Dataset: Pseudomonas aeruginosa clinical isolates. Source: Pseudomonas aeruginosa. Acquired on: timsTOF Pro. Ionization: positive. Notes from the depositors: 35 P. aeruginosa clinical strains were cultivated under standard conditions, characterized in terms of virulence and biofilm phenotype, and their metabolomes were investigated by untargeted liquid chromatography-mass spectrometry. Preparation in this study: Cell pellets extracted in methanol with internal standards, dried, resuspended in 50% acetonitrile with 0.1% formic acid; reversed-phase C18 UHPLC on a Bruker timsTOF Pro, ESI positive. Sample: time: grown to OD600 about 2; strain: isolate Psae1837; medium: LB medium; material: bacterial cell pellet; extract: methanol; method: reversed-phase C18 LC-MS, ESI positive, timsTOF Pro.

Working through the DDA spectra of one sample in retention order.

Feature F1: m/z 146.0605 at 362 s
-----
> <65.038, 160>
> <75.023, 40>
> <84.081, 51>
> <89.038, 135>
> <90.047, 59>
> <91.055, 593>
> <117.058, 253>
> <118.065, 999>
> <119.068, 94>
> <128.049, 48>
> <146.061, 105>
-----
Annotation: Ion formula C9H8NO+; adduct and structure open. Possibly formed in the source.
Annotated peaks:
146.061 C9H8NO+ (precursor)
128.049 C9H6N+
118.065 C8H8N+
117.058 C8H7N+•
91.055 C7H7+
89.038 C7H5+
65.038 C5H5+

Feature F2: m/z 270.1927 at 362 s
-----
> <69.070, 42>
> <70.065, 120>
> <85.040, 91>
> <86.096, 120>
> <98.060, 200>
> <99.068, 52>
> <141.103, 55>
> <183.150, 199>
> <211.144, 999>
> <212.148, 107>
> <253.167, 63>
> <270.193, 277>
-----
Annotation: C12H24N5O2+; most likely C12H23N5O2 as [M+H]+. No structure assigned. Class: Carboxylic acids and derivatives.
Annotated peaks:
270.193 C12H24N5O2+ (precursor)
253.167 C12H21N4O2+
211.144 C11H19N2O2+
141.103 C7H13N2O+
98.060 C5H8NO+
86.096 C5H12N+
85.040 C3H5N2O+
70.065 C4H8N+
69.070 C5H9+
Structure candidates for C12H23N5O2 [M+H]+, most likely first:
0.44 cyclo(L-Leu-Arg), CC(C)CC1NC(=O)C(CCCNC(=N)N)NC1=O
0.07 CCC(C)C1NC(=O)C(CCCNC(=N)N)NC1=O (in silico)
0.49 other

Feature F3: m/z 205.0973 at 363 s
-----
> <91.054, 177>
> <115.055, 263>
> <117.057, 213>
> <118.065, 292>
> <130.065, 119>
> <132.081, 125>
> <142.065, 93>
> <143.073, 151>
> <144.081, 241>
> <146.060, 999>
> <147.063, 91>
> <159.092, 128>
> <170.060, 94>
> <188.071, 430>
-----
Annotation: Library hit: Tryptophan; C11H12N2O2; [M+H]+; [nH]1cc(CC(N)C(=O)O)c2ccccc12.
Annotated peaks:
188.071 C11H10NO2+
170.060 C11H8NO+
159.092 C10H11N2+ tryptophan immonium
146.060 C9H8NO+
144.081 C10H10N+
143.073 C10H9N+•
142.065 C10H8N+
132.081 C9H10N+
130.065 C9H8N+ indolylmethyl (quinolinium)
118.065 C8H8N+
117.057 C8H7N+•
115.055 C9H7+
91.054 C7H7+

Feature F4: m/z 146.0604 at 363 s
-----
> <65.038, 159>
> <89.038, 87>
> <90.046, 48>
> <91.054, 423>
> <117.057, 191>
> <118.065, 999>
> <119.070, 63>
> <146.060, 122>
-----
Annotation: Ion formula C9H8NO+; adduct and structure open. Possibly formed in the source.
Annotated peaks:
146.060 C9H8NO+ (precursor)
118.065 C8H8N+
117.057 C8H7N+•
91.054 C7H7+
89.038 C7H5+
65.038 C5H5+

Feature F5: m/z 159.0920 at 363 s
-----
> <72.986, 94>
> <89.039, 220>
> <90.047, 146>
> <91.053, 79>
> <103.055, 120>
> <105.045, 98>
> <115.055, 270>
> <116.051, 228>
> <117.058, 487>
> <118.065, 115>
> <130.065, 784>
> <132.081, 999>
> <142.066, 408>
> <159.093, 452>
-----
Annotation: C10H11N2+; most likely C10H10N2 as [M+H]+. No structure assigned.
Annotated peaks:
159.093 C10H11N2+ (precursor)
142.066 C10H8N+
132.081 C9H10N+
130.065 C9H8N+
118.065 C8H8N+
117.058 C8H7N+•
115.055 C9H7+
105.045 C6H5N2+
103.055 C8H7+
90.047 C7H6+•
89.039 C7H5+
Structure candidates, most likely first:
0.18 1,2,3,4-tetrahydropyrrolo[2,3-b]indole, c1ccc2c3c([nH]c2c1)NCC3 as [M+H]+
0.03 2-amino-1-(1H-indol-3-yl)ethanol, NCC(O)c1c[nH]c2ccccc12 as [M+H-H2O]+
0.79 other

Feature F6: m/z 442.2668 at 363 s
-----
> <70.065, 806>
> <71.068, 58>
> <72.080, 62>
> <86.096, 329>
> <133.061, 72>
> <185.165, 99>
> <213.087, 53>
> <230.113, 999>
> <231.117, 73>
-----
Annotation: C20H36N5O6+; most likely C20H35N5O6 as [M+H]+. No structure assigned.
Annotated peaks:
230.113 C9H16N3O4+
213.087 C9H13N2O4+
185.165 C10H21N2O+
133.061 C4H9N2O3+
86.096 C5H12N+
72.080 C4H10N+
70.065 C4H8N+
Structure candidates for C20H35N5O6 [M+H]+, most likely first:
0.07 CC(C)CC(N)C(=O)NC(C(=O)N1CCCC1C(=O)NC(CC(N)=O)C(=O)O)C(C)C (in silico)
0.04 CCC(C)C(N)C(=O)NC(C(=O)N1CCCC1C(=O)NC(CC(N)=O)C(=O)O)C(C)C (in silico)
0.89 other

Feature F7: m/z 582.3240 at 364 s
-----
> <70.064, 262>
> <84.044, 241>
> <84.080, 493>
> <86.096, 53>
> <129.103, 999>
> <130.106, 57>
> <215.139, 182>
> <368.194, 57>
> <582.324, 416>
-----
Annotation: C26H44N7O8+; most likely C26H43N7O8 as [M+H]+. No structure assigned.
Annotated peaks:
582.324 C26H44N7O8+ (precursor)
368.194 C16H26N5O5+
215.139 C10H19N2O3+
129.103 C6H13N2O+
86.096 C5H12N+
84.080 C5H10N+
84.044 C4H6NO+
70.064 C4H8N+
Structure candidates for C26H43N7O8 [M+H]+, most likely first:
0.21 CC(C)C(NC(=O)C1CCCN1C(=O)C(CCCCN)NC(=O)C(CCC(N)=O)NC(=O)C1CCC(=O)N1)C(=O)O (in silico)
0.79 other

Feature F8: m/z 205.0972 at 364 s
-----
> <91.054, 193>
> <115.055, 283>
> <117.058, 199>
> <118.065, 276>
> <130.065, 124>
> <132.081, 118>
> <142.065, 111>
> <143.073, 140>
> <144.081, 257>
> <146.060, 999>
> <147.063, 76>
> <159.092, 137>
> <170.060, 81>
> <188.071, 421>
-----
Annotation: [M+H]+, C11H12N2O2, c1ccc2[nH]cc(CC(N)C(=O)O)c2c1, Tryptophan [level 2] Regioisomers cannot be ruled out by MS2. Belongs to Indoles and derivatives.
Annotated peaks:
188.071 C11H10NO2+
170.060 C11H8NO+
159.092 C10H11N2+ tryptophan immonium
146.060 C9H8NO+
144.081 C10H10N+
143.073 C10H9N+•
142.065 C10H8N+
132.081 C9H10N+
130.065 C9H8N+ indolylmethyl (quinolinium)
118.065 C8H8N+
117.058 C8H7N+•
115.055 C9H7+
91.054 C7H7+

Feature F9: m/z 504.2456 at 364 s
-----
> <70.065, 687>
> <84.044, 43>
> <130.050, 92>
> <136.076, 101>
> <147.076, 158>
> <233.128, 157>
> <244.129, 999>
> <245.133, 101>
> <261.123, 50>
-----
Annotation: Ion formula C24H34N5O7+; adduct and structure open. Class: Polypeptides.
Annotated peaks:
261.123 C14H17N2O3+
244.129 C10H18N3O4+
233.128 C13H17N2O2+
147.076 C5H11N2O3+
136.076 C8H10NO+
130.050 C5H8NO3+
84.044 C4H6NO+
70.065 C4H8N+

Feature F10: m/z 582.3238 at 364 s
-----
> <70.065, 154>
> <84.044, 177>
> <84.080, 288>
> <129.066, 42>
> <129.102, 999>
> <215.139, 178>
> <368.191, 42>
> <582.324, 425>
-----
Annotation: C26H44N7O8+; most likely C26H43N7O8 as [M+H]+. No structure assigned.
Annotated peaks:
582.324 C26H44N7O8+ (precursor)
215.139 C10H19N2O3+
129.102 C6H13N2O+
129.066 C5H9N2O2+
84.080 C5H10N+
84.044 C4H6NO+
70.065 C4H8N+
Structure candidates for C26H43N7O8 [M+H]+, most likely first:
0.21 CC(C)C(NC(=O)C1CCCN1C(=O)C(CCCCN)NC(=O)C(CCC(N)=O)NC(=O)C1CCC(=O)N1)C(=O)O (in silico)
0.79 other

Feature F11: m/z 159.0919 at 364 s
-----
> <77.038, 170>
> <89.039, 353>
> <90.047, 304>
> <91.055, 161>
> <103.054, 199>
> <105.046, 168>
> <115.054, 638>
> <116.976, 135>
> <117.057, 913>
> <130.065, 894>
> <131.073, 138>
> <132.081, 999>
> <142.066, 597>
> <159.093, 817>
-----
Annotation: C10H11N2+; most likely C10H10N2 as [M+H]+. No structure assigned.
Annotated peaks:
159.093 C10H11N2+ (precursor)
142.066 C10H8N+
132.081 C9H10N+
131.073 C9H9N+•
130.065 C9H8N+
117.057 C8H7N+•
115.054 C9H7+
105.046 C6H5N2+
103.054 C8H7+
91.055 C7H7+
90.047 C7H6+•
89.039 C7H5+
77.038 C6H5+
Structure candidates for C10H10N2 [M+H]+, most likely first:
0.39 1,2,3,4-tetrahydropyrrolo[2,3-b]indole, c1ccc2c3c([nH]c2c1)NCC3
0.10 3-(aziridin-2-yl)-1H-indole, c1ccc2c(C3CN3)c[nH]c2c1
0.06 2-(1H-indol-3-yl)ethanimine, N=CCc1c[nH]c2ccccc12
0.45 other

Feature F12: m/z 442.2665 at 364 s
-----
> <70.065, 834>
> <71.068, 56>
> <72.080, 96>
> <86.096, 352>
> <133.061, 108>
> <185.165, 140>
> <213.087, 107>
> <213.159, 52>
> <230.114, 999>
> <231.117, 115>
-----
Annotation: C20H36N5O6+; most likely C20H35N5O6 as [M+H]+. No structure assigned.
Annotated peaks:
230.114 C9H16N3O4+
213.159 C11H21N2O2+
213.087 C9H13N2O4+
185.165 C10H21N2O+
133.061 C4H9N2O3+
86.096 C5H12N+
72.080 C4H10N+
70.065 C4H8N+
Structure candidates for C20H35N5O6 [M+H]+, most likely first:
0.07 CC(C)CC(N)C(=O)NC(C(=O)N1CCCC1C(=O)NC(CC(N)=O)C(=O)O)C(C)C (in silico)
0.04 CCC(C)C(N)C(=O)NC(C(=O)N1CCCC1C(=O)NC(CC(N)=O)C(=O)O)C(C)C (in silico)
0.89 other

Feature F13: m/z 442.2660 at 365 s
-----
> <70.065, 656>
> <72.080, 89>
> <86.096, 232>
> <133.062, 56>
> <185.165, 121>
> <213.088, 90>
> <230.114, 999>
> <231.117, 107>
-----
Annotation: C20H36N5O6+; most likely C20H35N5O6 as [M+H]+. No structure assigned.
Annotated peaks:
230.114 C9H16N3O4+
213.088 C9H13N2O4+
185.165 C10H21N2O+
133.062 C4H9N2O3+
86.096 C5H12N+
72.080 C4H10N+
70.065 C4H8N+
Structure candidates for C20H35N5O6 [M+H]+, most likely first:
0.07 CC(C)CC(N)C(=O)NC(C(=O)N1CCCC1C(=O)NC(CC(N)=O)C(=O)O)C(C)C (in silico)
0.04 CCC(C)C(N)C(=O)NC(C(=O)N1CCCC1C(=O)NC(CC(N)=O)C(=O)O)C(C)C (in silico)
0.89 other

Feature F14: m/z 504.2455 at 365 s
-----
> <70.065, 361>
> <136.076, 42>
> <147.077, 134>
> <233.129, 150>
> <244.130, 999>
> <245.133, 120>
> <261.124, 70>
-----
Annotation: Ion formula C24H34N5O7+; adduct and structure open. Class: Polypeptides.
Annotated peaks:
261.124 C14H17N2O3+
244.130 C10H18N3O4+
233.129 C13H17N2O2+
147.077 C5H11N2O3+
136.076 C8H10NO+
70.065 C4H8N+

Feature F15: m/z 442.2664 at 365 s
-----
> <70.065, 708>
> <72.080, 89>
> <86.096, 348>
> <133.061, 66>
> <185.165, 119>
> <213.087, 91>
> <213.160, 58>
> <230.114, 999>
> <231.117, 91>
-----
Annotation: C20H36N5O6+; most likely C20H35N5O6 as [M+H]+. No structure assigned.
Annotated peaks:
230.114 C9H16N3O4+
213.160 C11H21N2O2+
213.087 C9H13N2O4+
185.165 C10H21N2O+
133.061 C4H9N2O3+
86.096 C5H12N+
72.080 C4H10N+
70.065 C4H8N+
Structure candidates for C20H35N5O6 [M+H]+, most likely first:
0.07 CC(C)CC(N)C(=O)NC(C(=O)N1CCCC1C(=O)NC(CC(N)=O)C(=O)O)C(C)C (in silico)
0.04 CCC(C)C(N)C(=O)NC(C(=O)N1CCCC1C(=O)NC(CC(N)=O)C(=O)O)C(C)C (in silico)
0.89 other

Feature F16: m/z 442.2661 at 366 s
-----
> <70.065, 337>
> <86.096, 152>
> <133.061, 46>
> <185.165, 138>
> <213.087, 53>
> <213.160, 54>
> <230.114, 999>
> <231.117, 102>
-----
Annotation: C20H36N5O6+; most likely C20H35N5O6 as [M+H]+. No structure assigned.
Annotated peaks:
230.114 C9H16N3O4+
213.160 C11H21N2O2+
213.087 C9H13N2O4+
185.165 C10H21N2O+
133.061 C4H9N2O3+
86.096 C5H12N+
70.065 C4H8N+
Structure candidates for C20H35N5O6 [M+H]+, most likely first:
0.07 CC(C)CC(N)C(=O)NC(C(=O)N1CCCC1C(=O)NC(CC(N)=O)C(=O)O)C(C)C (in silico)
0.04 CCC(C)C(N)C(=O)NC(C(=O)N1CCCC1C(=O)NC(CC(N)=O)C(=O)O)C(C)C (in silico)
0.89 other

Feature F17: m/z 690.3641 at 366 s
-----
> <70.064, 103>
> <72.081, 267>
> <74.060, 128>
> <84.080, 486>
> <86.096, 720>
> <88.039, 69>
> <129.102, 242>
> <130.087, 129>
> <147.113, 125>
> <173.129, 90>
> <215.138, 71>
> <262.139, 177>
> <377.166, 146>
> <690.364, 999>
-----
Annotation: C29H52N7O12+; most likely C29H51N7O12 as [M+H]+. No structure assigned.
Annotated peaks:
690.364 C29H52N7O12+ (precursor)
215.138 C10H19N2O3+
173.129 C8H17N2O2+
147.113 C6H15N2O2+
130.087 C6H12NO2+
129.102 C6H13N2O+
88.039 C3H6NO2+
86.096 C5H12N+
84.080 C5H10N+
74.060 C3H8NO+
72.081 C4H10N+
70.064 C4H8N+

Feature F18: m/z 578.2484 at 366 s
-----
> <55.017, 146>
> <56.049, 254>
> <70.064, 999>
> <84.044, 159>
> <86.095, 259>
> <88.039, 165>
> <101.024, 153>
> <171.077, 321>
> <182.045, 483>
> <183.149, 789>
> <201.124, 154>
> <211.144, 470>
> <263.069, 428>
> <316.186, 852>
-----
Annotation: C23H40N5O10S+; most likely C23H39N5O10S as [M+H]+. No structure assigned. Class: Polypeptides.
Annotated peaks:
316.186 C14H26N3O5+
211.144 C11H19N2O2+
201.124 C9H17N2O3+
183.149 C10H19N2O+
182.045 C8H8NO4+
171.077 C7H11N2O3+
101.024 C4H5O3+
88.039 C3H6NO2+
84.044 C4H6NO+
70.064 C4H8N+
56.049 C3H6N+
55.017 C3H3O+
Structure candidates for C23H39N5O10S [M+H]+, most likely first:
0.13 CCC(C)C(NC(=O)C1CCCN1C(=O)C(CCS(C)=O)NC(=O)C(N)CC(=O)O)C(=O)NC(CO)C(=O)O (in silico)
0.03 CC(C)CC(NC(=O)C1CCCN1C(=O)C(CCS(C)=O)NC(=O)C(N)CC(=O)O)C(=O)NC(CO)C(=O)O (in silico)
0.84 other

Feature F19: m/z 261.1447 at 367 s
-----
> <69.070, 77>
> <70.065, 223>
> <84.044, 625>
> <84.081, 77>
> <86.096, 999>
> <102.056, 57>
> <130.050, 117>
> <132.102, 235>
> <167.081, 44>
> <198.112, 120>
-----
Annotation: Formula C11H20N2O5, ion [M+H]+. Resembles gamma-Glutamylleucine (C(C)(C)CC(N=C(O)CCC(N)C(=O)O)C(=O)O) but not peak for peak; possibly an isomer. Belongs to Organic acids and derivatives / Carboxylic acids and derivatives.
Annotated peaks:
198.112 C10H16NO3+
132.102 C6H14NO2+
130.050 C5H8NO3+
102.056 C4H8NO2+
86.096 C5H12N+
84.044 C4H6NO+

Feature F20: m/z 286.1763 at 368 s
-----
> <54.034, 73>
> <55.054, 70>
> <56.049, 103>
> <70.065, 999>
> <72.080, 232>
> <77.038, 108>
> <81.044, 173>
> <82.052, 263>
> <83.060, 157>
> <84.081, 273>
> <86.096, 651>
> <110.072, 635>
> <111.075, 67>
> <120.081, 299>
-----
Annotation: C13H24N3O4+; most likely C13H23N3O4 as [M+H]+. No structure assigned.
Annotated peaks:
120.081 C8H10N+
110.072 C5H8N3+
86.096 C5H12N+
84.081 C5H10N+
83.060 C4H7N2+
81.044 C4H5N2+
77.038 C6H5+
72.080 C4H10N+
70.065 C4H8N+
56.049 C3H6N+
55.054 C4H7+
54.034 C3H4N+
